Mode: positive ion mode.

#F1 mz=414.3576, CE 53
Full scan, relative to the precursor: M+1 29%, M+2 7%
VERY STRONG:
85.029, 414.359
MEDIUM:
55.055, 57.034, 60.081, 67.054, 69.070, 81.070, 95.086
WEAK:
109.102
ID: Ion formula C24H48NO4+; adduct and structure open. Eluted at 312 s.

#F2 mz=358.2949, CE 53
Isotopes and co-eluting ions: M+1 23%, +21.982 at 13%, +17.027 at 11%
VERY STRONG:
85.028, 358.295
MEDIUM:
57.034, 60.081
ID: Lipid: CAR 13:0 (C20H39NO4, [M+H]+). Eluted at 322 s.

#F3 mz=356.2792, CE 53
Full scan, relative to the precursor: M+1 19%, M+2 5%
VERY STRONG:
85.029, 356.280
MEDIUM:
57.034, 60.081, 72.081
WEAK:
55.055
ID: CAR 13:1, C20H37NO4, [M+H]+; acylcarnitine by its class-specific fragments. Eluted at 322 s.

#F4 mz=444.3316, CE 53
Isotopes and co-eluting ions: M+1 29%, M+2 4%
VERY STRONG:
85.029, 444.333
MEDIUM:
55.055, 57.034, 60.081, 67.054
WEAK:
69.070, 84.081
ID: Fragments are those of a acylcarnitine. Mass fits CAR 17:1;O2, C24H45NO6, as [M+H]+. Eluted at 322 s.

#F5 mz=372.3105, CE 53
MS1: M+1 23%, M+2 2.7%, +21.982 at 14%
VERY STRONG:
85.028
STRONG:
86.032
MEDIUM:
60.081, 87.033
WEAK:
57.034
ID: Ion formula C21H42NO4+; adduct and structure open. Class: Fatty Acyls. Eluted at 322 s.

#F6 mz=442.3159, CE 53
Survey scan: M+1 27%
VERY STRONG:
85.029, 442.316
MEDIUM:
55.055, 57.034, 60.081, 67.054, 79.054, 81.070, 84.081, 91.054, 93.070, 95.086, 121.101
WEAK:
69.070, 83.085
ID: Lipid: CAR 17:2;O2 (C24H43NO6, [M+H]+). Eluted at 325 s.

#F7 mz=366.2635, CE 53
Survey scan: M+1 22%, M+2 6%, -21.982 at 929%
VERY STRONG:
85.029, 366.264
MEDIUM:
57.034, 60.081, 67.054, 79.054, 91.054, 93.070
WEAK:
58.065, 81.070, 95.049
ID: Ion formula C21H36NO4+; adduct and structure open. Eluted at 325 s.

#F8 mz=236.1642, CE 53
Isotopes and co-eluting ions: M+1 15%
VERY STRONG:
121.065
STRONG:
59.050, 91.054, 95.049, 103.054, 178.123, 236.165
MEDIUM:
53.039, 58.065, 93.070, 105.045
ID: C14H22NO2+; most likely C14H21NO2 as [M+H]+. No structure assigned. Class: Phenols. Eluted at 328 s.

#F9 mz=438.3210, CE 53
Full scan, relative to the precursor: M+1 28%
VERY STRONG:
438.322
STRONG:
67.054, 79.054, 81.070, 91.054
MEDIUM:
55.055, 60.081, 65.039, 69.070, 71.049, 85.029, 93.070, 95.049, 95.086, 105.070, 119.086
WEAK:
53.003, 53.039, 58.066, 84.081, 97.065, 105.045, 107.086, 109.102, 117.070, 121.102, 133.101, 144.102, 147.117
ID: Ion formula C25H44NO5+; adduct and structure open. Eluted at 328 s.

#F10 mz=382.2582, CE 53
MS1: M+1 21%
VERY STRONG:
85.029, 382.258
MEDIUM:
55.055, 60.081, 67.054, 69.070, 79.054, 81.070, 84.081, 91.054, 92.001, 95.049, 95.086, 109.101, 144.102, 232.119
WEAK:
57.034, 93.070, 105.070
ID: Fragments are those of a acylcarnitine. Mass fits CAR 14:3;O, C21H35NO5, as [M+H]+. The places of the oxygens and of any double bond are not determined. Eluted at 329 s.

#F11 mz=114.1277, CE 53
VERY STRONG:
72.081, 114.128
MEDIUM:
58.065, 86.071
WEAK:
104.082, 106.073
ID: Ion formula C7H16N+; adduct and structure open. Class: Organonitrogen compounds. Eluted at 348 s.

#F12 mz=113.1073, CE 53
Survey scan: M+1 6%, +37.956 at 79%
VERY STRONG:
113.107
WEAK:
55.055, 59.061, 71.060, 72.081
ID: Ion formula C6H13N2+; adduct and structure open. Eluted at 351 s.

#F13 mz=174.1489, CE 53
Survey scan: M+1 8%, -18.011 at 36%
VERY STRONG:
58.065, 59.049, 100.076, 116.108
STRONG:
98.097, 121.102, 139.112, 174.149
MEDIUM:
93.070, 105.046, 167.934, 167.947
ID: Ion formula C9H20NO2+; adduct and structure open. Eluted at 351 s.

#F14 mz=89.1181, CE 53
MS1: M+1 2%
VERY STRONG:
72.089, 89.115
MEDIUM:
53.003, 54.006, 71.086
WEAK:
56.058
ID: No annotation. Eluted at 358 s.

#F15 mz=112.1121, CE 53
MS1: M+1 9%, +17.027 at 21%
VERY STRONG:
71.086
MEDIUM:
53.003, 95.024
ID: Ion formula C7H14N+; adduct and structure open. Eluted at 361 s.

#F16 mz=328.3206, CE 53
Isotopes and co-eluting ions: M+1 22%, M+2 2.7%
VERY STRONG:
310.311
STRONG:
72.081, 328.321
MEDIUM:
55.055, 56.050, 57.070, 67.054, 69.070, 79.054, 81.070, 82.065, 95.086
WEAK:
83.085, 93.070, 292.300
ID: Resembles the [M+H]+ spectrum of SPB 17:1;O2 (m/z 286.2741); the precursor differs by +C3H6. Ion C20H42NO2+, neutral C20H41NO2. The scaffold is a hypothesis. Eluted at 367 s.

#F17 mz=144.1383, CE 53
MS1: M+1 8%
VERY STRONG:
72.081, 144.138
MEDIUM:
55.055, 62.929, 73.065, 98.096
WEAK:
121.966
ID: C8H18NO+; most likely C8H17NO as [M+H]+. No structure assigned. Eluted at 374 s.

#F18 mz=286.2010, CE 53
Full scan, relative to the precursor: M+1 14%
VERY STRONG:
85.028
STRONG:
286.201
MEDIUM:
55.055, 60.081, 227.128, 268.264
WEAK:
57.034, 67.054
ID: Lipid: CAR 8:1 (C15H27NO4, [M+H]+). Eluted at 380 s.

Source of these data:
Source: Mus musculus
MS platform: Thermo Q Exactive Orbitrap
Preparation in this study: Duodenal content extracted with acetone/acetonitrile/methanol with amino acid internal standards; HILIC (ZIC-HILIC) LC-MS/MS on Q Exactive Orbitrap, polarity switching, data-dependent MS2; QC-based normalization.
Dose: 3 µg per mouse
Time: 4 h after injection
Material: duodenum intestinal content
Treatment: intracerebroventricular leptin
Run details: sample source: Intestinal content
Study: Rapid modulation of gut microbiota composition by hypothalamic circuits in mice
